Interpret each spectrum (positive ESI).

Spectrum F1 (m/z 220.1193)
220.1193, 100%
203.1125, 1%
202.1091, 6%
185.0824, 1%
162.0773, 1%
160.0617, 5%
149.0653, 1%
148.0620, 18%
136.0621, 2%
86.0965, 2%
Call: C10H13N5O, seen as [M+H]+; assigned to Zeatin, CC(=CCNc1nc[nH]c2ncnc1-2)CO. Likely class: Imidazopyrimidines. tR 19 s.
Candidates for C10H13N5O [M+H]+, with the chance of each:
  Zeatin, CC(=CCNc1nc[nH]c2ncnc1-2)CO: 0.91
  something else: 0.09
Fragment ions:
  136.0621 C5H6N5+ protonated adenine
  148.0620 C6H6N5+ from *CNc1nc[nH]c2ncnc1-2
  160.0617 C7H6N5+
  185.0824 C10H9N4+
  202.1091 C10H12N5+
  220.1193 C10H14N5O+ (precursor)

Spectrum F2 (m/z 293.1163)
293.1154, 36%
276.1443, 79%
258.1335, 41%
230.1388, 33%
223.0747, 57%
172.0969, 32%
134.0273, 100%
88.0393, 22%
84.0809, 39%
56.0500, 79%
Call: Likely formula C11H20N2O5S ([M+H]+, ion C11H21N2O5S+). tR 28 s.
Candidates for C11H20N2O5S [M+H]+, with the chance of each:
  CCCC(=O)NC(CCSCC(N)C(=O)O)C(=O)O (in silico): 0.12
  CCCC(=O)NC(CSCCC(N)C(=O)O)C(=O)O (in silico): 0.03
  something else: 0.85
Fragment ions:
  56.0500 C3H6N+
  84.0809 C5H10N+
  88.0393 C3H6NO2+
  134.0273 C4H8NO2S+
  172.0969 C8H14NO3+
  223.0747 C7H15N2O4S+
  230.1388 C11H20NO4+
  293.1154 C11H21N2O5S+ (precursor)

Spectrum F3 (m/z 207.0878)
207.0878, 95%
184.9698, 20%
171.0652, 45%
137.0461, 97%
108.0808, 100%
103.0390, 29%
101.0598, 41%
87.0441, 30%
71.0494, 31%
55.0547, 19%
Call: Likely formula C9H10N4O2 ([M+H]+, ion C9H11N4O2+). Likely class: Imidazopyrimidines. tR 35 s.
Fragment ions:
  55.0547 C4H7+
  71.0494 C4H7O+
  87.0441 C4H7O2+
  101.0598 C5H9O2+
  108.0808 C7H10N+
  137.0461 C5H5N4O+
  207.0878 C9H11N4O2+ (precursor)

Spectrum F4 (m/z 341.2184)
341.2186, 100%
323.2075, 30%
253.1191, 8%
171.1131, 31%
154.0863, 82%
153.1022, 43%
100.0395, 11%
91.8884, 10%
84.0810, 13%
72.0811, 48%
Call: The ion is C16H29N4O4+. tR 41 s.
Fragment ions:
  72.0811 C4H10N+
  84.0810 C5H10N+
  100.0395 C4H6NO2+
  153.1022 C8H13N2O+
  154.0863 C8H12NO2+
  171.1131 C8H15N2O2+
  253.1191 C12H17N2O4+
  323.2075 C16H27N4O3+
  341.2186 C16H29N4O4+ (precursor)

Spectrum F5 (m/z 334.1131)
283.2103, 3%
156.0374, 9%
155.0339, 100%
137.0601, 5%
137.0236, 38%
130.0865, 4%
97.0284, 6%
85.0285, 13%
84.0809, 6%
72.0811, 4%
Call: The ion is C13H20NO9+. tR 50 s.
Fragment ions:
  85.0285 C4H5O2+
  97.0284 C5H5O2+
  137.0236 C7H5O3+
  137.0601 C8H9O2+
  155.0339 C7H7O4+

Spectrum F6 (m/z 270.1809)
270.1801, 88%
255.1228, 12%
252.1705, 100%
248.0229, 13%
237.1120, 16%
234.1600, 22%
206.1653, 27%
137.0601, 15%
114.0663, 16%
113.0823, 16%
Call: Tentative composition C13H24N3O3+. tR 145 s.
Fragment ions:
  114.0663 C4H8N3O+
  137.0601 C8H9O2+
  206.1653 C12H20N3+
  234.1600 C13H20N3O+
  252.1705 C13H22N3O2+
  270.1801 C13H24N3O3+ (precursor)

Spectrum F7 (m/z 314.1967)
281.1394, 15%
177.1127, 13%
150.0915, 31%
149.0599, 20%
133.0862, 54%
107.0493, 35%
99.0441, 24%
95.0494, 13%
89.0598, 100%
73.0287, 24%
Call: The ion is C16H28NO5+. tR 167 s.
Fragment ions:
  73.0287 C3H5O2+
  89.0598 C4H9O2+
  95.0494 C6H7O+
  99.0441 C5H7O2+
  107.0493 C7H7O+
  133.0862 C6H13O3+
  149.0599 C9H9O2+
  150.0915 C9H12NO+
  177.1127 C8H17O4+

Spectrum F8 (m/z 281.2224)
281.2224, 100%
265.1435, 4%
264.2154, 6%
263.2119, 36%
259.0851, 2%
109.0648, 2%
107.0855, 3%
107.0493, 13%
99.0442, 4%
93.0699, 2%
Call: The ion is C16H29N2O2+. tR 205 s.
Fragment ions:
  93.0699 C7H9+
  99.0442 C5H7O2+
  107.0493 C7H7O+
  107.0855 C8H11+
  109.0648 C7H9O+
  263.2119 C16H27N2O+
  281.2224 C16H29N2O2+ (precursor)

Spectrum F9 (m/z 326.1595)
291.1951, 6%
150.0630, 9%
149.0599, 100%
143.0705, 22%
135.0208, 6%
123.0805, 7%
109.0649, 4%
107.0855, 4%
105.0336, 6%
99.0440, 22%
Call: Likely formula C16H20O6 ([M+NH4]+, ion C16H24NO6+). Likely class: Benzene and substituted derivatives. tR 243 s.
Candidates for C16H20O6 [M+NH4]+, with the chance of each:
  CC(=O)CCC(=O)OCCOCCOC(=O)c1ccccc1 (in silico): 0.20
  something else: 0.80
Fragment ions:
  99.0440 C5H7O2+
  105.0336 C7H5O+
  107.0855 C8H11+
  109.0649 C7H9O+
  123.0805 C8H11O+
  143.0705 C7H11O3+
  149.0599 C9H9O2+

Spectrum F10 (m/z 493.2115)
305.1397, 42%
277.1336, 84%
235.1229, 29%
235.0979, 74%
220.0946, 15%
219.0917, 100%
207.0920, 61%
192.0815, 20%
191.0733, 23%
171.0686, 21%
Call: Likely formula C26H29ClN6O2 ([M+H]+, ion C26H30ClN6O2+). tR 277 s.
Fragment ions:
  171.0686 C8H12ClN2+
  191.0733 C14H9N+•
  192.0815 C14H10N+
  207.0920 C14H11N2+
  219.0917 C15H11N2+
  235.0979 C14H11N4+
  235.1229 C16H15N2+
  277.1336 C18H17N2O+
  305.1397 C18H17N4O+

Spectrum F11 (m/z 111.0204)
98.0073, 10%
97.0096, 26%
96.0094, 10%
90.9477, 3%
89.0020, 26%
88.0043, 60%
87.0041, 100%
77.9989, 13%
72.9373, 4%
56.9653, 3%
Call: No confident match or formula. tR 338 s.

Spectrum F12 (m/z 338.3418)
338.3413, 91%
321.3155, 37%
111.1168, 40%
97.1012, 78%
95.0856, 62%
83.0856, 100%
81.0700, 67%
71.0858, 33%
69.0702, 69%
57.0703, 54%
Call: Lipid FA 22:1 amide (C22H43NO, [M+H]+), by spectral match. Double-bond position and branching are not determined. tR 454 s.
Fragment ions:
  57.0703 C4H9+
  69.0702 C5H9+
  71.0858 C5H11+
  81.0700 C6H9+
  83.0856 C6H11+
  95.0856 C7H11+
  97.1012 C7H13+
  111.1168 C8H15+
  321.3155 C22H41O+
  338.3413 C22H44NO+ (precursor)
